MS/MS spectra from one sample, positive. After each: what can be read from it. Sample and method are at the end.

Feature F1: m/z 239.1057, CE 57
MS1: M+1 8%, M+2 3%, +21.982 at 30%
msms = [(56.0498, 3), (70.0652, 13, "C4H8N+"), (84.0808, 4, "C5H10N+"), (88.0757, 11, "C4H10NO+"), (97.0763, 4, "C5H9N2+"), (99.0917, 7, "C5H11N2+"), (112.0995, 4), (131.1180, 18, "C6H15N2O+"), (152.0376, 7, "C4H10NO3S+ (loss of C4H9NO)"), (239.1058, 100, "C8H19N2O4S+ precursor")]
-> [M+H]+, C8H18N2O4S, O=S(=O)([O-])CCN1CC[NH+](CCO)CC1, 4-(2-Hydroxyethyl)-1-piperazineethanesulfonic acid [level 2]. Compound class: Diazinanes. RT = 8.0 min

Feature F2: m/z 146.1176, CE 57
msms = [(58.0656, 12, "C3H8N+ (loss of C4H8O2)"), (60.0811, 43, "C3H10N+ (loss of C4H6O2)"), (72.0808, 100, "C4H10N+ (loss of C3H6O2)"), (84.0808, 19, "C5H10N+ (loss of C2H6O2)"), (87.0442, 88, "C4H7O2+ (loss of C3H9N)"), (95.8700, 6), (112.1121, 17), (129.1387, 10), (137.8673, 7), (146.1176, 60, "C7H16NO2+ precursor")]
-> The ion is C7H16NO2+. (p = 1.00). RT = 7.7 min

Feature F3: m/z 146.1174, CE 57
msms = [(58.0654, 7, "C3H8N+ (loss of C4H8O2)"), (60.0809, 27, "C3H10N+ (loss of C4H6O2)"), (72.0808, 100, "C4H10N+ (loss of C3H6O2)"), (84.0808, 11, "C5H10N+ (loss of C2H6O2)"), (87.0440, 60, "C4H7O2+ (loss of C3H9N)"), (89.8792, 5), (112.1120, 17), (129.1382, 7), (146.1175, 35, "C7H16NO2+ precursor")]
-> The ion is C7H16NO2+. (p = 1.00). RT = 7.8 min

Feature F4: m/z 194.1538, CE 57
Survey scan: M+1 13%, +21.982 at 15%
msms = [(55.0544, 2, "C4H7+"), (67.0543, 4, "C5H7+"), (70.0652, 4, "C4H8N+"), (81.0697, 2, "C6H9+"), (84.0443, 2, "C4H6NO+"), (93.0698, 2, "C7H9+"), (98.0597, 3, "C5H8NO+ (loss of C7H12)"), (135.0443, 3), (194.1538, 100, "C12H20NO+ precursor")]
-> The ion is C12H20NO+. (p = 0.96). RT = 7.6 min.
Chance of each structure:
O=C(O)CCC1NCCC2CCCCC21 as [M+H-H2O]+ (in silico) 0.06
1-azatricyclo[7.3.1.05,13]tridecan-2-one, O=C1CCC2CCCC3CCCN1C32 as [M+H]+ 0.06
something else 0.88

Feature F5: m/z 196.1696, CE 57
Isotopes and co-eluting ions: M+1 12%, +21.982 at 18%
msms = [(55.0545, 7, "C4H7+"), (67.0543, 7, "C5H7+"), (69.0700, 3, "C5H9+"), (70.0652, 1, "C4H8N+"), (79.0543, 3, "C6H7+"), (81.0699, 6, "C6H9+"), (84.0444, 4, "C4H6NO+"), (93.0700, 2, "C7H9+"), (95.0855, 5, "C7H11+"), (196.1696, 100, "C12H22NO+ precursor")]
-> C12H22NO+; most likely C12H21NO as [M+H]+. No structure assigned. (p = 0.75). RT = 7.6 min.
Chance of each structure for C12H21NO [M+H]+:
5-[(E)-oct-1-enyl]pyrrolidin-2-one, CCCCCCC=CC1CCC(=O)N1 0.17
something else 0.83

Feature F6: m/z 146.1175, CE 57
msms = [(58.0655, 12, "C3H8N+ (loss of C4H8O2)"), (60.0810, 27, "C3H10N+ (loss of C4H6O2)"), (60.0841, 6), (72.0809, 100, "C4H10N+ (loss of C3H6O2)"), (84.0809, 10, "C5H10N+ (loss of C2H6O2)"), (87.0441, 55, "C4H7O2+ (loss of C3H9N)"), (112.1124, 23), (129.1387, 6), (143.9484, 6), (146.1174, 32, "C7H16NO2+ precursor")]
-> The ion is C7H16NO2+. (p = 1.00). RT = 7.7 min

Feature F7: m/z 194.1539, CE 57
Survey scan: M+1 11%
msms = [(67.0543, 5, "C5H7+"), (70.0651, 4, "C4H8N+"), (79.0542, 4, "C6H7+"), (81.0700, 2, "C6H9+"), (84.0444, 2, "C4H6NO+"), (84.0808, 2, "C5H10N+"), (91.0542, 2, "C7H7+"), (93.0702, 2, "C7H9+"), (98.0600, 2, "C5H8NO+ (loss of C7H12)"), (194.1537, 100, "C12H20NO+ precursor")]
-> C12H20NO+; most likely C12H19NO as [M+H]+. No structure assigned. (p = 0.85). RT = 8.0 min.
Chance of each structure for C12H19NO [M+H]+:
1-azatricyclo[7.3.1.05,13]tridecan-2-one, O=C1CCC2CCCC3CCCN1C32 0.15
4-methyl-9-azatricyclo[7.3.0.03,5]dodecan-8-one, CC1C2CCC(=O)N3CCCC3CC12 0.06
C=CCC1CCCC(=O)N2CCCC12 0.05
something else 0.74

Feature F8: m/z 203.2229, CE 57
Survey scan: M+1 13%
msms = [(58.0654, 14, "C3H8N+"), (70.0649, 2, "C4H8N+"), (72.0809, 8, "C4H10N+"), (84.0808, 65, "C5H10N+"), (86.0963, 7), (100.0760, 9), (112.1121, 85), (129.1386, 100, "C7H17N2+ (piece *CCCCNCCCN)"), (203.2230, 36, "C10H27N4+ precursor")]
-> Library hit: Spermine; C10H26N4; [M+H]+; NCCCNCCCCNCCCN. Compound class: Organonitrogen compounds. RT = 7.8 min

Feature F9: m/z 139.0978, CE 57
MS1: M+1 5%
msms = [(54.0339, 12, "C3H4N+ (loss of C3H7N3)"), (81.0448, 100, "C4H5N2+ (loss of C2H6N2)"), (122.0712, 42, "C6H8N3+ (loss of NH3)"), (139.0979, 47, "C6H11N4+ precursor")]
-> The ion is C6H11N4+. Likely class: Diazines. (p = 1.00). RT = 7.8 min

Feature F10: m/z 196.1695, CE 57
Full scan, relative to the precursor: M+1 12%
msms = [(55.0544, 6, "C4H7+"), (67.0543, 7, "C5H7+"), (69.0699, 2, "C5H9+"), (70.0652, 2, "C4H8N+"), (79.0543, 3, "C6H7+"), (81.0698, 5, "C6H9+"), (84.0444, 4, "C4H6NO+"), (91.0543, 1, "C7H7+"), (95.0855, 5, "C7H11+"), (196.1695, 100, "C12H22NO+ precursor")]
-> C12H22NO+; most likely C12H21NO as [M+H]+. No structure assigned. (p = 0.74). RT = 8.0 min.
Chance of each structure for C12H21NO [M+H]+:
5-[(E)-oct-1-enyl]pyrrolidin-2-one, CCCCCCC=CC1CCC(=O)N1 0.16
something else 0.84

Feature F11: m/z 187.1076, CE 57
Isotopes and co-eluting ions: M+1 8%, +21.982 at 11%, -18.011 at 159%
msms = [(56.0498, 9, "C3H6N+"), (65.9772, 4), (70.0651, 12, "C4H8N+"), (84.0808, 100, "C5H10N+"), (126.0913, 64, "C7H12NO+ (loss of CH3NO2)"), (130.0861, 9, "C6H12NO2+ (loss of C2H3NO)"), (143.1173, 5, "C7H15N2O+ (loss of CO2)")]
-> C8H15N2O3+; most likely C8H14N2O3 as [M+H]+. No structure assigned. (p = 0.91). RT = 8.0 min.
Chance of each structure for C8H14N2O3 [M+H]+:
Alanyl-proline, CC(N)C(=O)N1CCCC1C(=O)O 0.11
H-pro-ala-oh, CC(NC(=O)C1CCCN1)C(=O)O 0.06
something else 0.83

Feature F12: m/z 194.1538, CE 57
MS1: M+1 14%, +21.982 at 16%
msms = [(67.0544, 4, "C5H7+"), (70.0651, 2, "C4H8N+"), (79.0544, 2, "C6H7+"), (81.0698, 3, "C6H9+"), (91.0540, 2, "C7H7+"), (93.0695, 3, "C7H9+"), (98.0596, 3, "C5H8NO+ (loss of C7H12)"), (107.0496, 3, "C7H7O+ (loss of C5H13N)"), (135.0442, 3), (194.1539, 100, "C12H20NO+ precursor")]
-> The ion is C12H20NO+. (p = 0.97). RT = 7.7 min

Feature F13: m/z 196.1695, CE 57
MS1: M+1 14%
msms = [(55.0545, 6, "C4H7+"), (67.0544, 6, "C5H7+"), (69.0700, 2, "C5H9+"), (70.0653, 2, "C4H8N+"), (79.0543, 3, "C6H7+"), (81.0699, 6, "C6H9+"), (84.0444, 4, "C4H6NO+"), (93.0700, 1, "C7H9+"), (95.0855, 5, "C7H11+"), (196.1696, 100, "C12H22NO+ precursor")]
-> C12H22NO+; most likely C12H21NO as [M+H]+. No structure assigned. (p = 0.75). RT = 7.9 min.
Chance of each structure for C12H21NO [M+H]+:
5-[(E)-oct-1-enyl]pyrrolidin-2-one, CCCCCCC=CC1CCC(=O)N1 0.16
something else 0.84

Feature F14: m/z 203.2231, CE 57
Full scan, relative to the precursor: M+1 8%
msms = [(55.0545, 2), (58.0653, 16, "C3H8N+"), (70.0652, 2, "C4H8N+"), (72.0808, 7, "C4H10N+"), (84.0808, 68, "C5H10N+"), (86.0964, 5), (100.0755, 5), (112.1121, 100), (129.1386, 96, "C7H17N2+ (piece *CCCCNCCCN)"), (203.2230, 33, "C10H27N4+ precursor")]
-> Spermine, C10H26N4, [M+H]+, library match (level 2). SMILES C(N)CCNCCCCNCCCN. Class: Organic nitrogen compounds > Organonitrogen compounds. RT = 7.8 min

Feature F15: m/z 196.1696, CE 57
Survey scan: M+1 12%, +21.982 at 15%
msms = [(55.0545, 4, "C4H7+"), (67.0544, 5, "C5H7+"), (69.0700, 2, "C5H9+"), (79.0544, 2, "C6H7+"), (81.0699, 5, "C6H9+"), (84.0445, 3, "C4H6NO+"), (84.0807, 1, "C5H10N+"), (91.0542, 1, "C7H7+"), (95.0855, 3, "C7H11+"), (196.1696, 100, "C12H22NO+ precursor")]
-> C12H22NO+; most likely C12H21NO as [M+H]+. No structure assigned. (p = 0.75). RT = 7.7 min.
Chance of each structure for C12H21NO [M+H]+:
5-[(E)-oct-1-enyl]pyrrolidin-2-one, CCCCCCC=CC1CCC(=O)N1 0.17
something else 0.83

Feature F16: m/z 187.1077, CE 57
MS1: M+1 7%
msms = [(51.0388, 7), (55.0545, 11, "C4H7+"), (70.0651, 20, "C4H8N+"), (72.0808, 100, "C4H10N+"), (86.0964, 30, "C5H12N+")]
-> The ion is C8H15N2O3+. Likely class: Carboxylic acids and derivatives. (p = 0.99). RT = 7.9 min

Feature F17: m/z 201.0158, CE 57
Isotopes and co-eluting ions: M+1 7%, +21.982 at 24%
msms = [(61.0284, 5, "C2H5O2+"), (62.9818, 5), (71.0126, 4, "C3H3O2+"), (72.0809, 4), (98.9842, 100, "H4O4P+"), (103.0390, 49, "C4H7O3+ (loss of H3PO4)"), (140.9947, 16, "C2H6O5P+ (loss of C2H4O2)"), (158.9640, 3), (201.0160, 3, "C4H10O7P+ precursor")]
-> C4H10O7P+; most likely C4H9O7P as [M+H]+. No structure assigned. (p = 0.99). RT = 8.0 min.
Chance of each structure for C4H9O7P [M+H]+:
COC(=O)C(O)COP(=O)(O)O (in silico) 0.20
Erythrose 4-phosphate, O=CC(O)C(O)COP(=O)(O)O 0.08
something else 0.72

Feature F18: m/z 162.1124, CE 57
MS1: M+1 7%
msms = [(58.0654, 4, "C3H8N+"), (60.0809, 27, "C3H10N+"), (72.0443, 6, "C3H6NO+ (loss of C4H10O2)"), (73.0281, 7, "C3H5O2+ (loss of C4H11NO)"), (84.0443, 8, "C4H6NO+ (loss of C3H10O2)"), (85.0286, 12, "C4H5O2+ (loss of C3H11NO)"), (102.0914, 9, "C5H12NO+ (loss of C2H4O2)"), (103.0389, 31, "C4H7O3+ (loss of C3H9N)"), (116.0705, 23, "C5H10NO2+ (loss of C2H6O)"), (162.1125, 100, "C7H16NO3+ precursor")]
-> The ion is C7H16NO3+. (p = 1.00). RT = 8.0 min

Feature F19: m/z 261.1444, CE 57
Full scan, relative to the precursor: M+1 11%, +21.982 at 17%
msms = [(56.0496, 16, "C3H6N+"), (69.0698, 11), (84.0444, 73, "C4H6NO+"), (86.0965, 100, "C5H12N+"), (130.0498, 12, "C5H8NO3+"), (132.1019, 61, "C6H14NO2+"), (157.1335, 11), (198.1127, 12, "C10H16NO3+ (loss of CH5NO2)"), (244.1166, 12), (261.1425, 43, "C11H21N2O5+ precursor")]
-> [M+H]+ of gamma-Glutamylleucine (C11H20N2O5); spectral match. CC(C)CC(NC(=O)CCC(N)C(=O)O)C(=O)O No standard was run, so an isomer is possible. Belongs to Carboxylic acids and derivatives. RT = 8.1 min

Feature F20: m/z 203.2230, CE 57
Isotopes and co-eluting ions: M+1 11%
msms = [(58.0653, 19, "C3H8N+"), (72.0808, 8, "C4H10N+"), (84.0808, 79, "C5H10N+"), (112.1121, 100), (129.1387, 100, "C7H17N2+ (piece *CCCCNCCCN)"), (203.2230, 35, "C10H27N4+ precursor")]
-> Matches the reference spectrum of Spermine. Formula C10H26N4, ion [M+H]+, structure NCCCNCCCCNCCCN. Compound class: Organic nitrogen compounds > Organonitrogen compounds. RT = 7.6 min

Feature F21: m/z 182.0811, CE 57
msms = [(52.0652, 7), (91.0543, 73, "C7H7+ (loss of C2H5NO3)"), (95.0492, 35, "C6H7O+ (loss of C3H5NO2)"), (107.0502, 9), (119.0495, 29, "C8H7O+ (loss of CH5NO2)"), (123.0437, 42, "C7H7O2+ (loss of C2H5NO)"), (136.0758, 100, "C8H10NO+ (loss of CH2O2)"), (147.0432, 11, "C9H7O2+ (loss of H2O + NH3)"), (165.0547, 36, "C9H9O3+ (loss of NH3)"), (182.0790, 7, "C9H12NO3+ precursor")]
-> Neutral formula C9H11NO3 ([M+H]+); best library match Tyrosine, SMILES NC(Cc1ccc(O)cc1)C(=O)O. Belongs to Organic acids and derivatives / Carboxylic acids and derivatives. RT = 7.8 min

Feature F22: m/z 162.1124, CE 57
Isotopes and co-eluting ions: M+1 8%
msms = [(57.0336, 2, "C3H5O+"), (58.0653, 4, "C3H8N+"), (59.0731, 1), (60.0810, 22, "C3H10N+"), (61.0284, 1), (85.0284, 11, "C4H5O2+ (loss of C3H11NO)"), (102.0914, 9, "C5H12NO+ (loss of C2H4O2)"), (103.0390, 29, "C4H7O3+ (loss of C3H9N)"), (162.1124, 100, "C7H16NO3+ precursor")]
-> The ion is C7H16NO3+. Likely class: Organonitrogen compounds. (p = 1.00). RT = 7.9 min

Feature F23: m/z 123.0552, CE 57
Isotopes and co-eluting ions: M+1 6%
msms = [(53.0388, 4, "C4H5+ (loss of C2H2N2O)"), (78.0340, 4, "C5H4N+ (loss of CH3NO)"), (80.0495, 45, "C5H6N+ (loss of HNCO)"), (95.0603, 1), (96.0444, 15, "C5H6NO+ (loss of HCN)"), (106.0286, 1, "C6H4NO+ (loss of NH3)"), (123.0552, 100, "C6H7N2O+ precursor")]
-> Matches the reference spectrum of Nicotinamide. Formula C6H6N2O, ion [M+H]+, structure N=C(O)c1cccnc1. (Pyridines and derivatives). RT = 8.0 min

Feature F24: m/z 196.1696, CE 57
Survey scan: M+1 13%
msms = [(55.0545, 6, "C4H7+"), (67.0543, 6, "C5H7+"), (69.0700, 3, "C5H9+"), (79.0542, 2, "C6H7+"), (81.0699, 6, "C6H9+"), (84.0445, 3, "C4H6NO+"), (91.0541, 1, "C7H7+"), (93.0697, 2, "C7H9+"), (95.0855, 4, "C7H11+"), (196.1696, 100, "C12H22NO+ precursor")]
-> The ion is C12H22NO+. (p = 1.00). RT = 7.9 min

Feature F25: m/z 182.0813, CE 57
msms = [(91.0542, 49, "C7H7+ (loss of C2H5NO3)"), (95.0495, 17, "C6H7O+ (loss of C3H5NO2)"), (119.0495, 27, "C8H7O+ (loss of CH5NO2)"), (123.0438, 43, "C7H7O2+ (loss of C2H5NO)"), (136.0755, 100, "C8H10NO+ (loss of CH2O2)"), (147.0444, 11, "C9H7O2+ (loss of H2O + NH3)"), (165.0551, 33, "C9H9O3+ (loss of NH3)")]
-> Neutral formula C9H11NO3 ([M+H]+); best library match Tyrosine, SMILES NC(Cc1ccc(O)cc1)C(=O)O. (Organic acids and derivatives / Carboxylic acids and derivatives). RT = 7.7 min

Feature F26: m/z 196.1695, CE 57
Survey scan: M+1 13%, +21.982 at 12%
msms = [(55.0544, 4, "C4H7+"), (67.0543, 5, "C5H7+"), (69.0700, 2, "C5H9+"), (70.0652, 1, "C4H8N+"), (79.0541, 2, "C6H7+"), (81.0699, 4, "C6H9+"), (84.0443, 4, "C4H6NO+"), (91.0542, 1, "C7H7+"), (95.0856, 4, "C7H11+"), (196.1694, 100, "C12H22NO+ precursor")]
-> C12H22NO+; most likely C12H21NO as [M+H]+. No structure assigned. (p = 0.75). RT = 7.8 min.
Chance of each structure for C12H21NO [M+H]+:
5-[(E)-oct-1-enyl]pyrrolidin-2-one, CCCCCCC=CC1CCC(=O)N1 0.16
something else 0.84

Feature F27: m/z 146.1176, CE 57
msms = [(58.0653, 14, "C3H8N+ (loss of C4H8O2)"), (60.0809, 23, "C3H10N+ (loss of C4H6O2)"), (72.0809, 100, "C4H10N+ (loss of C3H6O2)"), (84.0808, 10, "C5H10N+ (loss of C2H6O2)"), (87.0441, 48, "C4H7O2+ (loss of C3H9N)"), (112.1120, 26), (129.1384, 11), (146.1178, 34, "C7H16NO2+ precursor")]
-> The ion is C7H16NO2+. (p = 1.00). RT = 7.6 min

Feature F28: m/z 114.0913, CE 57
msms = [(55.0542, 6, "C4H7+ (loss of C2H5NO)"), (68.0496, 4, "C4H6N+ (loss of C2H6O)"), (69.0699, 9, "C5H9+ (loss of CH3NO)"), (78.9600, 3), (79.0542, 11, "C6H7+ (loss of H2O + NH3)"), (86.0714, 5), (96.0807, 6, "C6H10N+ (loss of H2O)"), (97.0648, 3, "C6H9O+ (loss of NH3)"), (114.0914, 100, "C6H12NO+ precursor")]
-> The ion is C6H12NO+. (p = 1.00). RT = 8.0 min

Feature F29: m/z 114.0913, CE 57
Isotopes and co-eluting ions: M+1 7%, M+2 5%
msms = [(55.0544, 7, "C4H7+ (loss of C2H5NO)"), (69.0701, 7, "C5H9+ (loss of CH3NO)"), (79.0542, 12, "C6H7+ (loss of H2O + NH3)"), (82.9230, 3), (96.0807, 6, "C6H10N+ (loss of H2O)"), (97.1015, 4), (114.0914, 100, "C6H12NO+ precursor")]
-> The ion is C6H12NO+. (p = 1.00). RT = 8.0 min

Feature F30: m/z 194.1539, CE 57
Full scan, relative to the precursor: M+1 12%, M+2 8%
msms = [(67.0543, 3, "C5H7+"), (70.0651, 3, "C4H8N+"), (79.0543, 3, "C6H7+"), (81.0698, 3, "C6H9+"), (84.0442, 2, "C4H6NO+"), (84.0807, 1, "C5H10N+"), (91.0540, 2, "C7H7+"), (98.0601, 2, "C5H8NO+ (loss of C7H12)"), (135.0439, 1), (194.1539, 100, "C12H20NO+ precursor")]
-> C12H20NO+; most likely C12H19NO as [M+H]+. No structure assigned. (p = 0.83). RT = 8.0 min.
Chance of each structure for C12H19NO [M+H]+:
1-azatricyclo[7.3.1.05,13]tridecan-2-one, O=C1CCC2CCCC3CCCN1C32 0.15
4-methyl-9-azatricyclo[7.3.0.03,5]dodecan-8-one, CC1C2CCC(=O)N3CCCC3CC12 0.06
C=CCC1CCCC(=O)N2CCCC12 0.05
something else 0.74

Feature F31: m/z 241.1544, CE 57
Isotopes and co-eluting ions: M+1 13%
msms = [(58.0654, 21, "C3H8N+"), (70.0652, 4, "C4H8N+"), (84.0809, 10, "C5H10N+"), (128.1070, 3, "C7H14NO+"), (196.0972, 3, "C10H14NO3+ (loss of C2H7N)"), (241.1546, 100, "C12H21N2O3+ precursor")]
-> The ion is C12H21N2O3+. Likely class: Carboxylic acids and derivatives. (p = 1.00). RT = 7.9 min.
Chance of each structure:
N,N-dimethyl-prolyl-proline, C[N+]1(C)CCCC1C(=O)N1CCCC1C(=O)O as [M]+ 0.30
CN(C)CCC=CC(=O)N1CCCC1C(=O)O as [M+H]+ (in silico) 0.03
something else 0.67

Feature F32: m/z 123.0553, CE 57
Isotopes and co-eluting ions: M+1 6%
msms = [(53.0389, 4, "C4H5+ (loss of C2H2N2O)"), (70.0067, 1), (78.0338, 3, "C5H4N+ (loss of CH3NO)"), (80.0495, 37, "C5H6N+ (loss of HNCO)"), (96.0444, 13, "C5H6NO+ (loss of HCN)"), (106.0292, 1, "C6H4NO+ (loss of NH3)"), (123.0553, 100, "C6H7N2O+ precursor")]
-> Nicotinamide, C6H6N2O, [M+H]+, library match (level 2). SMILES N=C(O)c1cccnc1. Class: Organoheterocyclic compounds / Pyridines and derivatives. RT = 8.1 min

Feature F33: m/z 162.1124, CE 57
msms = [(57.0338, 4, "C3H5O+"), (58.0653, 6, "C3H8N+"), (59.0732, 4), (60.0809, 28, "C3H10N+"), (84.0444, 9, "C4H6NO+ (loss of C3H10O2)"), (85.0284, 15, "C4H5O2+ (loss of C3H11NO)"), (102.0913, 9, "C5H12NO+ (loss of C2H4O2)"), (103.0390, 30, "C4H7O3+ (loss of C3H9N)"), (116.0708, 5, "C5H10NO2+ (loss of C2H6O)"), (162.1125, 100, "C7H16NO3+ precursor")]
-> The ion is C7H16NO3+. Likely class: Organonitrogen compounds. (p = 1.00). RT = 7.7 min

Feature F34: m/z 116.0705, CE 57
msms = [(56.0497, 70, "C3H6N+ (loss of C2H4O2)"), (65.8901, 33), (70.0651, 100, "C4H8N+ (loss of CH2O2)"), (84.0442, 70, "C4H6NO+ (loss of CH4O)"), (102.1250, 30), (116.0705, 37, "C5H10NO2+ precursor")]
-> The ion is C5H10NO2+. Possibly formed in the source. (p = 1.00). RT = 7.6 min

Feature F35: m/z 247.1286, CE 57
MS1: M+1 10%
msms = [(56.0495, 2), (69.0698, 9, "C5H9+"), (72.0806, 2), (86.0964, 100, "C5H12N+"), (186.9104, 2), (247.1275, 11, "C10H19N2O5+ precursor")]
-> C10H19N2O5+; most likely C10H18N2O5 as [M+H]+. No structure assigned. Likely class: Carboxylic acids and derivatives. (p = 1.00). RT = 8.0 min.
Chance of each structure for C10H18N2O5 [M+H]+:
Ile-Asp, CCC(C)C(N)C(=O)NC(CC(=O)O)C(=O)O 0.46
Leu-Asp, CC(C)CC(N)C(=O)NC(CC(=O)O)C(=O)O 0.06
something else 0.48

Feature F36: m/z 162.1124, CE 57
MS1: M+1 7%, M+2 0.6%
msms = [(57.0337, 2, "C3H5O+"), (58.0653, 4, "C3H8N+"), (59.0731, 2), (60.0809, 23, "C3H10N+"), (85.0284, 10, "C4H5O2+ (loss of C3H11NO)"), (102.0914, 10, "C5H12NO+ (loss of C2H4O2)"), (103.0390, 29, "C4H7O3+ (loss of C3H9N)"), (162.1124, 100, "C7H16NO3+ precursor")]
-> The ion is C7H16NO3+. Likely class: Organonitrogen compounds. (p = 1.00). RT = 7.8 min

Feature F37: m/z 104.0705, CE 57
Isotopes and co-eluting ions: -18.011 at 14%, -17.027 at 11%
msms = [(58.0653, 18, "C3H8N+ (loss of CH2O2)"), (60.0809, 6, "C3H10N+ (loss of CO2)"), (69.0337, 37, "C4H5O+ (loss of H2O + NH3)"), (74.9620, 5), (86.0600, 33, "C4H8NO+ (loss of H2O)"), (87.0441, 100, "C4H7O2+ (loss of NH3)"), (88.0359, 6), (104.0708, 7, "C4H10NO2+ precursor")]
-> The ion is C4H10NO2+. (p = 1.00). RT = 7.8 min

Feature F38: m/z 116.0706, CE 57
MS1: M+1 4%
msms = [(70.0652, 100, "C4H8N+ (loss of CH2O2)"), (72.0443, 3), (74.0966, 2), (116.0706, 23, "C5H10NO2+ precursor")]
-> The ion is C5H10NO2+. Likely class: Carboxylic acids and derivatives. Possibly formed in the source. (p = 1.00). RT = 8.0 min

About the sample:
Source: Homo sapiens; Rickettsia parkeri
Mass spectrometer: Thermo Q Exactive HF hybrid Orbitrap
Sample: treatment: Rickettsia parkeri infection; material: A549 cells; time: 4 days; strain: A549; genotype: Rickettsia parkeri & human
Dataset: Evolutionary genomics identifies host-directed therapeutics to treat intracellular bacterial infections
